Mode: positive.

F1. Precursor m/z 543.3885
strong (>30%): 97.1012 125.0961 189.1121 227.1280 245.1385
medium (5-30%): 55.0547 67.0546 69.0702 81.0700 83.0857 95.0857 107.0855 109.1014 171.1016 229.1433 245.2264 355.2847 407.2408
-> Likely formula C30H54O8 ([M+H]+, ion C30H55O8+). Confidence 0.96. RT = 6.2 min.
Peaks: 55.0547 = C4H7+ | 67.0546 = C5H7+ | 69.0702 = C5H9+ | 81.0700 = C6H9+ | 83.0857 = C6H11+ | 95.0857 = C7H11+ | 97.1012 = C7H13+ | 107.0855 = C8H11+ | 109.1014 = C8H13+ | 125.0961 = C8H13O+ | 171.1016 = C9H15O3+ | 189.1121 = C9H17O4+ | 227.1280 = C12H19O4+ | 229.1433 = C12H21O4+ | 245.1385 = C12H21O5+ | 245.2264 = C18H29+ | 355.2847 = C21H39O4+

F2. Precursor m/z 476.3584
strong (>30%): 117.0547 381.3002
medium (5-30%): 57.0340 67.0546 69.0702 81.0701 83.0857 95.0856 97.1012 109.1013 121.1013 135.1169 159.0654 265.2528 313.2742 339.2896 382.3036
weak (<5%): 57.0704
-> Likely formula C25H46O7 ([M+NH4]+, ion C25H50NO7+). Confidence 0.98. RT = 6.5 min.
Peaks: 57.0340 = C3H5O+ | 57.0704 = C4H9+ | 67.0546 = C5H7+ | 69.0702 = C5H9+ | 81.0701 = C6H9+ | 83.0857 = C6H11+ | 95.0856 = C7H11+ | 97.1012 = C7H13+ | 109.1013 = C8H13+ | 117.0547 = C5H9O3+ | 121.1013 = C9H13+ | 135.1169 = C10H15+ | 159.0654 = C7H11O4+ | 265.2528 = C18H33O+ | 313.2742 = C19H37O3+ | 339.2896 = C21H39O3+ | 381.3002 = C23H41O4+ (C2H9NO3 lost)
Ranked candidates for C25H46O7 [M+NH4]+: 0.10 CCCCCCCCCCCCCCCC(CC(=O)OC(CO)COC(C)=O)OC(C)=O | 0.90 none of these

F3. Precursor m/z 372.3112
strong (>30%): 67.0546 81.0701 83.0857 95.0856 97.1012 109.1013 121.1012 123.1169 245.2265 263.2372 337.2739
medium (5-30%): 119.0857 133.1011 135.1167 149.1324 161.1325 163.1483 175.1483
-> Composition C21H42NO4+; not identified further. Confidence 1.00. RT = 6.1 min.
Peaks: 67.0546 = C5H7+ | 81.0701 = C6H9+ | 83.0857 = C6H11+ | 95.0856 = C7H11+ | 97.1012 = C7H13+ | 109.1013 = C8H13+ | 119.0857 = C9H11+ | 121.1012 = C9H13+ | 123.1169 = C9H15+ | 133.1011 = C10H13+ | 135.1167 = C10H15+ | 149.1324 = C11H17+ | 161.1325 = C12H17+ | 163.1483 = C12H19+ | 175.1483 = C13H19+ | 245.2265 = C18H29+ | 263.2372 = C18H31O+ | 337.2739 = C21H37O3+ (H2O + NH3 lost)

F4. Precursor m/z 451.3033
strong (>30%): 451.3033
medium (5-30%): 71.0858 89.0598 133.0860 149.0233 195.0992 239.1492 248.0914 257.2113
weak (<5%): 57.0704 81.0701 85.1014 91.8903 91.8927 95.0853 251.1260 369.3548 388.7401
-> Likely formula C24H44O6 ([M+Na]+, ion C24H44NaO6+). Likely class: Glycerolipids. Confidence 0.95. RT = 6.3 min.
Peaks: 57.0704 = C4H9+ | 71.0858 = C5H11+ | 81.0701 = C6H9+ | 85.1014 = C6H13+ | 95.0853 = C7H11+ | 149.0233 = C8H5O3+ | 195.0992 = C9H16NaO3+ | 239.1492 = C10H23O6+ | 251.1260 = C12H20NaO4+ | 257.2113 = C15H29O3+ | 451.3033 = C24H44NaO6+ (precursor)

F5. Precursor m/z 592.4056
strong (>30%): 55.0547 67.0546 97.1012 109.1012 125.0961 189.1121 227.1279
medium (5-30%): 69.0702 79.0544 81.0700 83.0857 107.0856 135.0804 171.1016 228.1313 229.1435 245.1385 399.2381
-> Likely formula C30H54O10 ([M+NH4]+, ion C30H58NO10+). Confidence 0.93. RT = 6.5 min.
Peaks: 55.0547 = C4H7+ | 67.0546 = C5H7+ | 69.0702 = C5H9+ | 79.0544 = C6H7+ | 81.0700 = C6H9+ | 83.0857 = C6H11+ | 97.1012 = C7H13+ | 107.0856 = C8H11+ | 109.1012 = C8H13+ | 125.0961 = C8H13O+ | 135.0804 = C9H11O+ | 171.1016 = C9H15O3+ | 189.1121 = C9H17O4+ | 227.1279 = C12H19O4+ | 229.1435 = C12H21O4+ | 245.1385 = C12H21O5+

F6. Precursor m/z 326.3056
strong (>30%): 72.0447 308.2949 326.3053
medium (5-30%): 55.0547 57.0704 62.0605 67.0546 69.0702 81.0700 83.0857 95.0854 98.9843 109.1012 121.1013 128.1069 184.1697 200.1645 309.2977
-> Likely formula C20H39NO2 ([M+H]+, ion C20H40NO2+). Confidence 0.84. RT = 6.1 min.
Peaks: 55.0547 = C4H7+ | 57.0704 = C4H9+ | 62.0605 = C2H8NO+ | 67.0546 = C5H7+ | 69.0702 = C5H9+ | 72.0447 = C3H6NO+ | 81.0700 = C6H9+ | 83.0857 = C6H11+ | 95.0854 = C7H11+ | 109.1012 = C8H13+ | 121.1013 = C9H13+ | 128.1069 = C7H14NO+ | 184.1697 = C11H22NO+ | 200.1645 = C11H22NO2+ | 308.2949 = C20H38NO+ (H2O lost) | 326.3053 = C20H40NO2+ (precursor)

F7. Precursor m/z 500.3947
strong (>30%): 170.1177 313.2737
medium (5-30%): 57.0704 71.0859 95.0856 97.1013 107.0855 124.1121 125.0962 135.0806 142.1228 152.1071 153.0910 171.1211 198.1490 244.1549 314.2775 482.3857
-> Likely formula C28H53NO6 ([M+H]+, ion C28H54NO6+). Likely class: Glycerolipids. Confidence 0.98. RT = 6.6 min.
Peaks: 57.0704 = C4H9+ | 71.0859 = C5H11+ | 95.0856 = C7H11+ | 97.1013 = C7H13+ | 107.0855 = C8H11+ | 124.1121 = C8H14N+ | 125.0962 = C8H13O+ | 135.0806 = C9H11O+ | 142.1228 = C8H16NO+ | 152.1071 = C9H14NO+ | 153.0910 = C9H13O2+ | 170.1177 = C9H16NO2+ | 198.1490 = C11H20NO2+ | 244.1549 = C12H22NO4+ | 313.2737 = C19H37O3+ | 482.3857 = C28H52NO5+ (H2O lost)

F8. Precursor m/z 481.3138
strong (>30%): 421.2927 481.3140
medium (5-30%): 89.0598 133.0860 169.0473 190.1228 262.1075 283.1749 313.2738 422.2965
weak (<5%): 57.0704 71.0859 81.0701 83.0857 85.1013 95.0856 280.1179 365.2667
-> Likely formula C25H46O7 ([M+Na]+, ion C25H46NaO7+). This ion alone may not settle the call. Confidence 0.93. RT = 6.5 min.
Peaks: 57.0704 = C4H9+ | 71.0859 = C5H11+ | 81.0701 = C6H9+ | 83.0857 = C6H11+ | 85.1013 = C6H13+ | 95.0856 = C7H11+ | 169.0473 = C6H10NaO4+ | 283.1749 = C12H27O7+ | 313.2738 = C19H37O3+ | 365.2667 = C20H38NaO4+ | 421.2927 = C23H42NaO5+ (C2H4O2 lost) | 481.3140 = C25H46NaO7+ (precursor)

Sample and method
Organism or sample type: Homo sapiens
Acquired on: Q Exactive
Material: human milk
